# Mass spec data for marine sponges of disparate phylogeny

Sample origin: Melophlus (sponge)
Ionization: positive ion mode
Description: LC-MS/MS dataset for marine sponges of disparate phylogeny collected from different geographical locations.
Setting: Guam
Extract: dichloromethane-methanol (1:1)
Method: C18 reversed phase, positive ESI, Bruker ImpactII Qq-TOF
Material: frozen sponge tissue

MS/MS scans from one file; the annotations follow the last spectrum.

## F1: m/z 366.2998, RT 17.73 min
366.3004 100 C22H40NO3+ (precursor)
126.0549 19 C6H8NO2+
140.0702 12 C7H10NO2+
152.0706 9 C8H10NO2+
364.2853 7
114.0554 6 C5H8NO2+
166.0862 5 C9H12NO2+
128.0706 4 C6H10NO2+
110.0594 2 C6H8NO+
95.0857 2 C7H11+
154.0506 2
124.0760 2 C7H10NO+
140.0336 2
81.0705 2 C6H9+
83.0855 2 C6H11+
348.2894 2 C22H38NO2+ (H2O lost)
109.1013 1 C8H13+
112.0761 1 C6H10NO+
86.0604 1 C4H8NO+
## F2: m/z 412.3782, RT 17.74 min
118.0861 100 C5H12NO2+
412.3791 21 C25H50NO3+ (precursor)
90.0550 16 C3H8NO2+
104.0709 15 C4H10NO2+
154.0495 13
128.0705 7 C6H10NO2+
380.3528 6 C24H46NO2+ (CH4O lost)
172.0602 5
410.3618 5
161.1319 4 C12H17+
119.0893 4
182.0809 4
312.1976 3
## F3: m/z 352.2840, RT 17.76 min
352.2846 100 C21H38NO3+ (precursor)
126.0548 33 C6H8NO2+
152.0704 17 C8H10NO2+
114.0548 8 C5H8NO2+
140.0705 5 C7H10NO2+
124.0755 3 C7H10NO+
98.0601 3 C5H8NO+
154.0499 2 C7H8NO3+
95.0856 2 C7H11+
350.2687 2
166.0860 2 C9H12NO2+
127.0581 2
81.0701 2 C6H9+
109.1008 1 C8H13+
128.0704 1 C6H10NO2+
334.2744 1 C21H36NO2+ (H2O lost)
86.0596 1 C4H8NO+
154.0863 1 C8H12NO2+
153.0735 1
172.0600 1
## F4: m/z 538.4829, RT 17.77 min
538.4841 100 C33H64NO4+ (precursor)
85.0287 60 C4H5O2+
132.1020 36 C6H14NO2+
536.4689 21
144.1014 6 C7H14NO2+
95.0858 5 C7H11+
155.0813 5
101.0599 4 C5H9O2+
114.0916 4 C6H12NO+
81.0696 3 C6H9+
## F5: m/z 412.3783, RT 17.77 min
118.0863 100 C5H12NO2+
412.3781 25 C25H50NO3+ (precursor)
104.0710 20 C4H10NO2+
90.0552 20 C3H8NO2+
154.0491 9
128.0704 9 C6H10NO2+
119.0886 8
172.0612 5
312.1961 5
161.1323 5 C12H17+
380.3503 4 C24H46NO2+ (CH4O lost)
## F6: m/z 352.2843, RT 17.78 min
352.2847 100 C21H38NO3+ (precursor)
126.0547 32 C6H8NO2+
152.0703 16 C8H10NO2+
114.0547 8 C5H8NO2+
140.0701 5 C7H10NO2+
124.0759 3 C7H10NO+
95.0857 2 C7H11+
154.0495 2 C7H8NO3+
127.0580 2
98.0600 2 C5H8NO+
350.2687 2
81.0702 2 C6H9+
153.0738 1
166.0858 1 C9H12NO2+
154.0852 1 C8H12NO2+
334.2739 1 C21H36NO2+ (H2O lost)
109.1013 1 C8H13+
128.0701 1 C6H10NO2+
180.1016 1 C10H14NO2+
121.0280 1 C7H5O2+
123.0441 1 C7H7O2+
110.0603 1 C6H8NO+
83.0859 1 C6H11+
86.0601 1 C4H8NO+
## F7: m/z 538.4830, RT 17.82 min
538.4833 100 C33H64NO4+ (precursor)
85.0286 59 C4H5O2+
132.1017 30 C6H14NO2+
536.4698 11
101.0590 4 C5H9O2+
95.0857 4 C7H11+
144.1017 4 C7H14NO2+
109.1015 3 C8H13+
114.0906 3 C6H12NO+
## F8: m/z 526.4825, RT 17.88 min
526.4836 100 C32H64NO4+ (precursor)
85.0287 72 C4H5O2+
116.0705 22 C5H10NO2+
524.4683 20
144.1018 5 C7H14NO2+
## F9: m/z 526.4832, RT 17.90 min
85.0285 100 C4H5O2+
526.4835 100 C32H64NO4+ (precursor)
144.1017 7 C7H14NO2+
116.0707 7 C5H10NO2+
524.4680 6
86.0320 4
## F10: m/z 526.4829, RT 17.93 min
526.4836 100 C32H64NO4+ (precursor)
85.0286 79 C4H5O2+
144.1018 6 C7H14NO2+
86.0322 3
## F11: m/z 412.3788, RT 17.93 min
118.0860 100 C5H12NO2+
104.0707 46 C4H10NO2+
412.3783 21 C25H50NO3+ (precursor)
154.0495 10
161.1327 8 C12H17+
128.0696 7 C6H10NO2+
312.1962 6
172.0616 6
380.3522 5 C24H46NO2+ (CH4O lost)
410.3558 4
## F12: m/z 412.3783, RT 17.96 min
118.0861 100 C5H12NO2+
412.3785 14 C25H50NO3+ (precursor)
104.0704 10 C4H10NO2+
119.0893 5
380.3529 5 C24H46NO2+ (CH4O lost)
## F13: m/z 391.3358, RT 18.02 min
391.3366 100 C29H43+ (precursor)
157.1007 19 C12H13+
81.0704 12 C6H9+
293.2271 11 C22H29+ (C7H14 lost)
183.1162 9 C14H15+
109.1012 8 C8H13+
95.0857 8 C7H11+
225.1643 7 C17H21+
211.1477 7 C16H19+
197.1330 7 C15H17+
97.1009 6 C7H13+
389.3191 5
## F14: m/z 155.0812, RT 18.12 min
155.0814 100 C7H11N2O2+ (precursor)
109.0761 48 C6H9N2+ (CH2O2 lost)
110.0836 37
95.0602 12 C5H7N2+ (C2H4O2 lost)
137.0707 5 C7H9N2O+ (H2O lost)
## F15: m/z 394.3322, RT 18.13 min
394.3321 100 C24H44NO3+ (precursor)
126.0550 33 C6H8NO2+
165.0909 21 C10H13O2+
152.0710 16 C8H10NO2+
114.0552 9 C5H8NO2+
375.3258 8
140.0705 4 C7H10NO2+
392.3387 4
376.3242 3
137.0957 3 C9H13O+
## F16: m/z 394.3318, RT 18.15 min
394.3321 100 C24H44NO3+ (precursor)
126.0548 41 C6H8NO2+
152.0708 20 C8H10NO2+
114.0549 11 C5H8NO2+
140.0701 5 C7H10NO2+
127.0586 4
165.0919 3
95.0855 3 C7H11+
180.1015 3 C10H14NO2+
124.0759 2 C7H10NO+
376.3235 2
153.0732 2
83.0864 2 C6H11+
392.3365 2
## F17: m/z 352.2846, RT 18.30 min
352.2849 100 C21H38NO3+ (precursor)
126.0550 36 C6H8NO2+
152.0706 22 C8H10NO2+
114.0551 8 C5H8NO2+
140.0707 6 C7H10NO2+
154.0496 4 C7H8NO3+
124.0761 3 C7H10NO+
98.0604 3 C5H8NO+
127.0583 3
95.0853 3 C7H11+
128.0698 2 C6H10NO2+
350.2683 2
109.1017 2 C8H13+
## F18: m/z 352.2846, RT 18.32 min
352.2849 100 C21H38NO3+ (precursor)
126.0550 31 C6H8NO2+
152.0707 20 C8H10NO2+
114.0550 8 C5H8NO2+
140.0704 7 C7H10NO2+
102.0917 7 C5H12NO+
88.0761 6 C4H10NO+
154.0498 5 C7H8NO3+
95.0857 3 C7H11+
98.0605 3 C5H8NO+
109.1017 3 C8H13+

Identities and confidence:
F1 (366.2998): [M+H]+ of C22H39NO3; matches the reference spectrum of c1(O)c(C(=O)CCCCCCCCCCCCCCC)c(O)c(C)n1C. Chain isomers are possible.
F2 (412.3782): C25H50NO3+; most likely C25H49NO3 as [M+H]+. No structure assigned. Estimated probability 0.97.
F3 (352.2840): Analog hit: a known compound | CCCCCCCCCCCCCC(=O)c1c(O)c(C)n(C)c1O | [M+H]+ | delta +14.0157 | +CH2. Formula C21H37NO3, [M+H]+. Most simply one more CH2 (methylated form or homolog), position undetermined.
F4 (538.4829): Composition C33H64NO4+; not identified further. Likely class: Fatty Acyls.
F5 (412.3783): C25H50NO3+; most likely C25H49NO3 as [M+H]+. No structure assigned. Estimated probability 0.97.
F6 (352.2843): Level 3: related to the [M+H]+ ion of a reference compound, CCCCCCCCCCCCCC(=O)c1c(O)c(C)n(C)c1O, with +CH2 (+14.0157 Da). That gives C21H37NO3 ([M+H]+). Most simply one more CH2 (methylated form or homolog), position undetermined.
F7 (538.4830): Composition C33H64NO4+; not identified further. Likely class: Fatty Acyls.
F8 (526.4825): Composition C32H64NO4+; not identified further. Likely class: Fatty Acyls. Estimated probability 0.98.
F9 (526.4832): Composition C32H64NO4+; not identified further. Estimated probability 0.99.
F10 (526.4829): Lipid: CAR 25:0 (C32H63NO4, [M+H]+).
F11 (412.3788): C25H50NO3+; most likely C25H49NO3 as [M+H]+. No structure assigned.
F12 (412.3783): C25H50NO3+; most likely C25H49NO3 as [M+H]+. No structure assigned.
F13 (391.3358): Composition C29H43+; not identified further. Estimated probability 0.98.
F14 (155.0812): Composition C7H11N2O2+; not identified further. Estimated probability 1.00.
F15 (394.3322): Ion formula probably C24H44NO3+. Estimated probability 0.75.
F16 (394.3318): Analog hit: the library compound | CCCCCCCCCCCCCC(=O)c1c(O)c(C)n(C)c1O | [M+H]+ | delta +56.0626 | +C4H8. That gives C24H43NO3 ([M+H]+). Probably C4H8 more (longer chain); the site is not known. The scaffold is a hypothesis.
F17 (352.2846): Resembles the [M+H]+ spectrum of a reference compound (CCCCCCCCCCCCCC(=O)c1c(O)c(C)n(C)c1O, m/z 338.2690); the precursor differs by +CH2. That gives C21H37NO3 ([M+H]+). Reads as one more CH2 (methylated form or homolog). Treat the relationship as a lead only.
F18 (352.2846): C21H38NO3+; most likely C21H37NO3 as [M+H]+. No structure assigned.
